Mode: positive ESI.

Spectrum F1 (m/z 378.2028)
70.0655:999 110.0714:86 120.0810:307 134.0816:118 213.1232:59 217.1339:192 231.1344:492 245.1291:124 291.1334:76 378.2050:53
Fragment formulas: 231.1344 C10H19N2O4+, 120.0810 C8H10N+, 70.0655 C4H8N+. Ion C19H28N3O5+, likely [M+H]+ of C19H27N3O5; structure open. RT 2.6 min.

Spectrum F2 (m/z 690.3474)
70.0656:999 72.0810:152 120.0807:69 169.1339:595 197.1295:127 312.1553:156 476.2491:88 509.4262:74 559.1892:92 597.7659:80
Main product ions: 312.1553 C14H22N3O5+, 169.1339 C9H17N2O+, 72.0810 C4H10N+, 70.0656 C4H8N+. Ion C32H48N7O10+, likely [M+H]+ of C32H47N7O10; structure open. RT 3.0 min.
Chance of each structure for C32H47N7O10 [M+H]+: CC(C)C(N)C(=O)NC(CC(=O)O)C(=O)N1CCCC1C(=O)NC(C(=O)NC(CC(N)=O)C(=O)NC(Cc1ccccc1)C(=O)O)C(C)C (in silico), p=0.21; not listed, p=0.79

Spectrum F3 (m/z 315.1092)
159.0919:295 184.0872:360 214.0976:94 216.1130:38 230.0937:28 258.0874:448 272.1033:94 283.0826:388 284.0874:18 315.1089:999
Main product ions: 283.0826 C14H11N4O3+, 258.0874 C13H12N3O3+. Ion C15H15N4O4+, likely [M+H]+ of C15H14N4O4; structure open. RT 3.1 min.

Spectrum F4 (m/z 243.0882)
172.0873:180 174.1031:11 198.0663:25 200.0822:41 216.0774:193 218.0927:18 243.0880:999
Fragments: 216.0774 C11H10N3O2+, 200.0822 C11H10N3O+, 172.0873 C10H10N3+. Putatively lumichrome (C12H10N4O2, [M+H]+): Cc1cc2nc3[nH]c(=O)[nH]c(=O)c3nc2cc1C. RT 3.2 min.

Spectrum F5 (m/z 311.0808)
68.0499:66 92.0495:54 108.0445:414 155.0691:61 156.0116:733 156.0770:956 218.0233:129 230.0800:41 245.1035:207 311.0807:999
Assigned ions: 245.1035 C12H13N4O2+, 156.0770 C6H10N3O2+, 156.0116 C6H6NO2S+, 108.0445 C6H6NO+. [M+H]+ of Sulfadimethoxine (C12H14N4O4S); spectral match. COc1cc(NS(=O)(=O)c2ccc(N)cc2)nc(OC)n1 Could also be Sulfadoxine (COc1ncnc(NS(=O)(=O)c2ccc(N)cc2)c1OC). RT 3.6 min.

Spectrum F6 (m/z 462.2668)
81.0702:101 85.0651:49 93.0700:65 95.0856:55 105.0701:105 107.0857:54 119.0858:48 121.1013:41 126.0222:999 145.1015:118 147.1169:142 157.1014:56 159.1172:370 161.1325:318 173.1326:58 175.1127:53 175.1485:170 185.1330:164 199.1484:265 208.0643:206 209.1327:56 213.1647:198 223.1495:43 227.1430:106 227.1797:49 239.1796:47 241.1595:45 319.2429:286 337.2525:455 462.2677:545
Main product ions: 337.2525 C24H33O+, 159.1172 C12H15+, 126.0222 C2H8NO3S+. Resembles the [M+H-2H2O]+ spectrum of taurohyocholic acid (CC(CCC(=O)NCCS(=O)(=O)O)C1CCC2C3C(O)C(O)C4CC(O)CCC4(C)C3CCC12C, m/z 480.2778); the precursor differs by -H2O. Ion formula C26H40NO4S+. The formula is firmer than the structure. RT 3.8 min.

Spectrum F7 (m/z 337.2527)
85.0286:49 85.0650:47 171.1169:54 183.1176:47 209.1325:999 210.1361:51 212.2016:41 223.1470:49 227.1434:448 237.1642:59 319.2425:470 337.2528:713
Fragment formulas: 319.2425 C24H31+, 209.1325 C16H17+. Best ion formula, uncertain: C24H33O+. RT 4.2 min.

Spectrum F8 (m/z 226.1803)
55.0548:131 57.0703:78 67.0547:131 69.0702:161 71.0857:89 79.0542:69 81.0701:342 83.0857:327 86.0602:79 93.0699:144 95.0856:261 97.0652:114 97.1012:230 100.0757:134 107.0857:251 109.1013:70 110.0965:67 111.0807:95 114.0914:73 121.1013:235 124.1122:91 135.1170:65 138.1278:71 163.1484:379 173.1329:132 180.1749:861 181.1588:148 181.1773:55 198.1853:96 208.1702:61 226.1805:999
Assigned ions: 180.1749 C12H22N+, 163.1484 C12H19+, 81.0701 C6H9+. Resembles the [M+H-H2O]+ spectrum of FA 13:1;O2 (m/z 227.1642); the precursor differs by +HN -O. That gives C13H24NO2+. Probably O replaced by NH (such as acid to amide); the site is not known. The formula is firmer than the structure. RT 4.3 min.

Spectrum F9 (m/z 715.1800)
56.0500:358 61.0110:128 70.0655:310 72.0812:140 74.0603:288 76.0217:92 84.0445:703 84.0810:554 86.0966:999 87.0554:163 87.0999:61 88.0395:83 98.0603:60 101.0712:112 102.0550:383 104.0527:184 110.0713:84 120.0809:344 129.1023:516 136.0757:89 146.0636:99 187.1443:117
Fragment formulas: 86.0966 C5H12N+, 84.0445 C4H6NO+. Formula only (level 4): C25H38N4O16S2, [M+H]+. RT 4.4 min.

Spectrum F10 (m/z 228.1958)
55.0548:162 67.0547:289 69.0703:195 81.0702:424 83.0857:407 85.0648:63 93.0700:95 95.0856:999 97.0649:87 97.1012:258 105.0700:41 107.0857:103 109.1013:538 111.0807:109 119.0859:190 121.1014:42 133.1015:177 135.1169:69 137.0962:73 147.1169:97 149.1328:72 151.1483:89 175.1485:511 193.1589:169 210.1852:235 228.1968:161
Fragment formulas: 109.1013 C8H13+, 95.0856 C7H11+. Composition C13H26NO2+; not identified further. RT 4.7 min.

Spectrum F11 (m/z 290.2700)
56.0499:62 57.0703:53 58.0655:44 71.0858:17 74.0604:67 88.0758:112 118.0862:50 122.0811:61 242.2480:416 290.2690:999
Fragments: 242.2480 C15H32NO+, 122.0811 C4H12NO3+, 88.0758 C4H10NO+, 74.0604 C3H8NO+, 57.0703 C4H9+, 56.0499 C3H6N+. Ion C16H36NO3+, likely [M+H]+ of C16H35NO3; structure open. RT 5.0 min.
Chance of each structure for C16H35NO3 [M+H]+: N,N-bis(2-hydroxyethyl)dodecan-1-amine oxide, CCCCCCCCCCCC[N+]([O-])(CCO)CCO, p=0.49; not listed, p=0.51

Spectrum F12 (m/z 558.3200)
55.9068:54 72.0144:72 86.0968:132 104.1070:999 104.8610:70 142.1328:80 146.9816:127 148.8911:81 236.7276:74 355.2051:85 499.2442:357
Peaks explained: 499.2442 C23H41NaO8P+, 104.1070 C5H14NO+. Ion C26H50NNaO8P+, likely [M+Na]+ of C26H50NO8P; structure open. Class: Glycerophospholipids. RT 5.0 min.

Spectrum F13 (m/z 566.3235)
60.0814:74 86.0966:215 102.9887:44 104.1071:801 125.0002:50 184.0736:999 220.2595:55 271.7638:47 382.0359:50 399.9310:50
Assigned ions: 104.1071 C5H14NO+, 86.0966 C5H12N+. Composition C28H50NNaO7P+; not identified further. Class: Glycerophospholipids. RT 5.3 min.

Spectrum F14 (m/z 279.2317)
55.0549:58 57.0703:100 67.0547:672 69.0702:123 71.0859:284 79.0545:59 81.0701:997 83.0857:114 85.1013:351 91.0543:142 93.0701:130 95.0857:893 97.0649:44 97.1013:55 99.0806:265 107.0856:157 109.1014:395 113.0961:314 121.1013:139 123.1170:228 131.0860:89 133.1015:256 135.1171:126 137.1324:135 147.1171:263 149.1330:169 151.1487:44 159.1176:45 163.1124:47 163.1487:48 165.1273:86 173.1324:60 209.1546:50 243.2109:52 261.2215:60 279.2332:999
Peaks explained: 113.0961 C7H13O+, 109.1014 C8H13+, 95.0857 C7H11+, 85.1013 C6H13+, 81.0701 C6H9+, 67.0547 C5H7+. Composition C18H31O2+; not identified further. RT 5.5 min.

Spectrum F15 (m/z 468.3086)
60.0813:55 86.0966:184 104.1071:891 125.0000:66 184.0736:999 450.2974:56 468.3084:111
Main product ions: 184.0736 C5H15NO4P+, 104.1071 C5H14NO+. lysophosphatidylcholine; LPC 14:0; C22H46NO7P; [M+H]+. The spectrum gives chain length, not branching or attachment site. RT 5.7 min.

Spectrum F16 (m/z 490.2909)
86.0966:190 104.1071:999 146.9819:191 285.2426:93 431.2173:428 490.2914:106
Losses: C3H9N (trimethylamine) to 431.2173. Diagnostic: 104.1071 choline. Lipid LPC 14:0 (C22H46NO7P, [M+Na]+), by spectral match. Branching and the place of the chain on the backbone are not determined. RT 5.7 min.

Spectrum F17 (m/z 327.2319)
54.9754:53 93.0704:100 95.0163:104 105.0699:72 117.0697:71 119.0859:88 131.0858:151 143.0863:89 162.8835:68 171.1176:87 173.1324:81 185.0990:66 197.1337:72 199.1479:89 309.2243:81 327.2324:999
Peaks explained: 131.0858 C10H11+, 93.0704 C7H9+. Composition C22H31O2+; not identified further. RT 5.7 min.

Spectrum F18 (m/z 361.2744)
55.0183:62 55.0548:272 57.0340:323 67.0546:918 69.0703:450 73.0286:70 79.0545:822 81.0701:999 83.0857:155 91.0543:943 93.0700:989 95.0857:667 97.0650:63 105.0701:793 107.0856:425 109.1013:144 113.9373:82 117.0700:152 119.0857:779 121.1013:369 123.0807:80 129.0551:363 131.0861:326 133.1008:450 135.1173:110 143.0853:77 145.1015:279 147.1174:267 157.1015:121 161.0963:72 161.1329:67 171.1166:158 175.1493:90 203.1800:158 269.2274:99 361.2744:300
Fragment formulas: 105.0701 C8H9+, 93.0700 C7H9+, 91.0543 C7H7+, 81.0701 C6H9+, 79.0545 C6H7+, 67.0546 C5H7+. Composition C23H37O3+; not identified further. RT 5.8 min.

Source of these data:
Organism: Mus musculus
Acquired on: Q Exactive
Study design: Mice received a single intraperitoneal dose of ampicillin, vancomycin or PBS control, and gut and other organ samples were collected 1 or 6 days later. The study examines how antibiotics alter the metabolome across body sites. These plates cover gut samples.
Run details: extract: methanol-water (1:1); material: pancreas; method: reverse phase C18, positive ESI, Q Exactive
Data set: ABX 3D Mouse Plates 1-16
